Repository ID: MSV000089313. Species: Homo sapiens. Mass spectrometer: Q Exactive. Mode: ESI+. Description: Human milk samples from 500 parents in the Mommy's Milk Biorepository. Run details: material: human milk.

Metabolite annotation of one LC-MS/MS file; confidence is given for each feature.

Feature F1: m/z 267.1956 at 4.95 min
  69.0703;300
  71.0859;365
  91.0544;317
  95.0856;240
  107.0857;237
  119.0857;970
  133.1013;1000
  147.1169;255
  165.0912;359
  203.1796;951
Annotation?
Composition C16H27O3+; not identified further.
Assigned peaks: 69.0703: C5H9+ | 71.0859: C5H11+ | 91.0544: C7H7+ | 95.0856: C7H11+ | 107.0857: C8H11+ | 119.0857: C9H11+ | 133.1013: C10H13+ | 147.1169: C11H15+ | 165.0912: C10H13O2+ | 203.1796: C15H23+ (CH2O2 + H2O lost)

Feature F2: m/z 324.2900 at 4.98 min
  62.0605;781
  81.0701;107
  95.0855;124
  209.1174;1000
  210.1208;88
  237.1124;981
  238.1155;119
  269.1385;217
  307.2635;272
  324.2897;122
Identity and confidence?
Lipid: NAE 18:2 (C20H37NO2, [M+H]+).
Assigned peaks: 62.0605: C2H8NO+ | 81.0701: C6H9+ | 95.0855: C7H11+ | 307.2635: C20H35O2+ (NH3 lost) | 324.2897: C20H38NO2+ (precursor)

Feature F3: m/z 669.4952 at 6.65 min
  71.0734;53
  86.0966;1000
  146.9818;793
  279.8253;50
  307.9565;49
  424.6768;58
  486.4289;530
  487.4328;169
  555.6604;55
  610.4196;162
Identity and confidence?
C35H71N2NaO6P+; most likely C35H71N2O6P as [M+Na]+. No structure assigned.
Assigned peaks: 86.0966: C5H12N+ | 146.9818: C2H5NaO4P+ | 486.4289: C30H57NNaO2+ | 610.4196: C32H62NNaO6P+ (C3H9N lost)

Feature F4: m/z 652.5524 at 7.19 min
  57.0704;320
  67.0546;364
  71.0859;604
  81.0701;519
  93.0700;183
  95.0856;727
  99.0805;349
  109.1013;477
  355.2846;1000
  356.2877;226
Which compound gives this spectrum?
C39H74NO6+; most likely C39H70O6 as [M+NH4]+. No structure assigned.
Assigned peaks: 57.0704: C4H9+ | 67.0546: C5H7+ | 71.0859: C5H11+ | 81.0701: C6H9+ | 93.0700: C7H9+ | 95.0856: C7H11+ | 99.0805: C6H11O+ | 109.1013: C8H13+ | 355.2846: C21H39O4+
